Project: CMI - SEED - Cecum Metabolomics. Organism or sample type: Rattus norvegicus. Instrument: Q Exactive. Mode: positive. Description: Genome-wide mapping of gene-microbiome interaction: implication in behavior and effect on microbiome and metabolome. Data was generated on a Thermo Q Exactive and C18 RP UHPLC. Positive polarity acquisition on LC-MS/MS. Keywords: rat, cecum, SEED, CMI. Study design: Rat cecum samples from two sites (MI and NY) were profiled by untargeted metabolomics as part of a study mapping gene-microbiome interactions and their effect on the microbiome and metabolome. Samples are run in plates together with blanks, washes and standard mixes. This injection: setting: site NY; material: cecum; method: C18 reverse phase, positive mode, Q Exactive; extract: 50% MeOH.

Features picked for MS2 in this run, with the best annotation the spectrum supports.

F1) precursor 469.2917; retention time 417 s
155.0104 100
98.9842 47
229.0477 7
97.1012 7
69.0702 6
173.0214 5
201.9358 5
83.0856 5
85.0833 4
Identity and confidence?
Lipid LPG O-16:1 (C22H45O8P, [M+H]+); chains and positions are not fixed.
Assigned peaks: 69.0702 C5H9+; 83.0856 C6H11+; 97.1012 C7H13+; 98.9842 H4O4P+; 155.0104 C3H8O5P+; 173.0214 C3H10O6P+; 229.0477 C6H14O7P+

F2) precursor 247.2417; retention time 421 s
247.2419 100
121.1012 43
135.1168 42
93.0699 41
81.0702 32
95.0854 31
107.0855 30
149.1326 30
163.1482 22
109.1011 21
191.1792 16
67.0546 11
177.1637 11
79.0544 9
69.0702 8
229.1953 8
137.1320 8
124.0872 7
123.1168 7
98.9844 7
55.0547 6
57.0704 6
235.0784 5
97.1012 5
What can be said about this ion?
The ion is C18H31+.
Assigned peaks: 55.0547 C4H7+; 57.0704 C4H9+; 67.0546 C5H7+; 69.0702 C5H9+; 79.0544 C6H7+; 81.0702 C6H9+; 93.0699 C7H9+; 95.0854 C7H11+; 97.1012 C7H13+; 107.0855 C8H11+; 109.1011 C8H13+; 121.1012 C9H13+; 123.1168 C9H15+; 135.1168 C10H15+; 137.1320 C10H17+; 149.1326 C11H17+ (loss of C7H14); 163.1482 C12H19+ (loss of C6H12); 177.1637 C13H21+ (loss of C5H10); 191.1792 C14H23+ (loss of C4H8); 247.2419 C18H31+ precursor

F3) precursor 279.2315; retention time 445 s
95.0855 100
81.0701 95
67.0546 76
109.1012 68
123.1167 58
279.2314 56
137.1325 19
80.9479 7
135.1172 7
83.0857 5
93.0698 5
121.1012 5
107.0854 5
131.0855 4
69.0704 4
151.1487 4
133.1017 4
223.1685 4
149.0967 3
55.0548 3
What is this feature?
The ion is C18H31O2+. Class: Fatty Acyls.
Assigned peaks: 67.0546 C5H7+; 69.0704 C5H9+; 81.0701 C6H9+; 83.0857 C6H11+; 93.0698 C7H9+; 95.0855 C7H11+; 107.0854 C8H11+; 109.1012 C8H13+; 121.1012 C9H13+; 123.1167 C9H15+; 131.0855 C10H11+; 135.1172 C10H15+; 137.1325 C10H17+; 279.2314 C18H31O2+ precursor

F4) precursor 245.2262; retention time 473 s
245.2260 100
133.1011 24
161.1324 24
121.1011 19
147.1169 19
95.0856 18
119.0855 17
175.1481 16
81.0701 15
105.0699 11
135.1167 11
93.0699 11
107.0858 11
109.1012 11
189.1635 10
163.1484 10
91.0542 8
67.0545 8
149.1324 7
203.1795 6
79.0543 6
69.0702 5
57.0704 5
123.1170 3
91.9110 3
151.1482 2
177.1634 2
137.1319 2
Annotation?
The ion is C18H29+.
Assigned peaks: 57.0704 C4H9+; 67.0545 C5H7+; 69.0702 C5H9+; 79.0543 C6H7+; 81.0701 C6H9+; 91.0542 C7H7+; 93.0699 C7H9+; 95.0856 C7H11+; 105.0699 C8H9+; 107.0858 C8H11+; 109.1012 C8H13+; 119.0855 C9H11+; 121.1011 C9H13+; 123.1170 C9H15+; 133.1011 C10H13+; 135.1167 C10H15+; 137.1319 C10H17+; 147.1169 C11H15+ (loss of C7H14); 149.1324 C11H17+ (loss of C7H12); 151.1482 C11H19+ (loss of C7H10); 161.1324 C12H17+ (loss of C6H12); 163.1484 C12H19+ (loss of C6H10); 175.1481 C13H19+ (loss of C5H10); 177.1634 C13H21+ (loss of C5H8); 189.1635 C14H21+ (loss of C4H8); 203.1795 C15H23+ (loss of C3H6); 245.2260 C18H29+ precursor

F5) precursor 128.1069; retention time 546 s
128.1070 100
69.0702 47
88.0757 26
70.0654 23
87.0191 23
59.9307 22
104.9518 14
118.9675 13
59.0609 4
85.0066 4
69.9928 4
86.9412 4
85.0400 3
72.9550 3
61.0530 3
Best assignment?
The ion is C7H14NO+.
Candidates for C7H13NO [M+H]+, with the chance of each: 1-acetylpiperidine, CC(=O)N1CCCCC1, p=0.13; other, p=0.87
Assigned peaks: 69.0702 C5H9+ (loss of C2H5NO); 70.0654 C4H8N+ (loss of C3H6O); 88.0757 C4H10NO+ (loss of C3H4); 128.1070 C7H14NO+ precursor

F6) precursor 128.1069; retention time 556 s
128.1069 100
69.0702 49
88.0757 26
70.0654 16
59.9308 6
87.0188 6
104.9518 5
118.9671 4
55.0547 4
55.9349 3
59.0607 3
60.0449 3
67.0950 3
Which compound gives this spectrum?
The ion is C7H14NO+.
Candidates for C7H13NO [M+H]+, with the chance of each: 1-acetylpiperidine, CC(=O)N1CCCCC1, p=0.13; other, p=0.87
Assigned peaks: 55.0547 C4H7+ (loss of C3H7NO); 60.0449 C2H6NO+ (loss of C5H8); 69.0702 C5H9+ (loss of C2H5NO); 70.0654 C4H8N+ (loss of C3H6O); 88.0757 C4H10NO+ (loss of C3H4); 128.1069 C7H14NO+ precursor

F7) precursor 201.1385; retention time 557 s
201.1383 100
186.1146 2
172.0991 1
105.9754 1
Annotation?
C13H17N2+; most likely C13H16N2 as [M+H]+. No structure assigned.
Candidates for C13H16N2 [M+H]+, with the chance of each: 8-ethyl-2,4-dimethylquinolin-5-amine, CCc1ccc(N)c2c(C)cc(C)nc12, p=0.05; 2-methyl-7-propylquinolin-3-amine, CCCc1ccc2cc(N)c(C)nc2c1, p=0.05; other, p=0.90
Assigned peaks: 172.0991 C11H12N2+•; 186.1146 C12H14N2+•; 201.1383 C13H17N2+ precursor

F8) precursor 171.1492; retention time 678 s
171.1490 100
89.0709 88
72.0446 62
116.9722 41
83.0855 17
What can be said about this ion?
C9H19N2O+; most likely C9H18N2O as [M+H]+. No structure assigned.
Candidates for C9H18N2O [M+H]+, with the chance of each: 3-Cyclohexyl-1,1-dimethylurea, CN(C)C(=O)NC1CCCCC1, p=0.23; other, p=0.77
Assigned peaks: 72.0446 C3H6NO+ (loss of C6H13N); 83.0855 C6H11+ (loss of C3H8N2O); 89.0709 C3H9N2O+ (loss of C6H10); 171.1490 C9H19N2O+ precursor
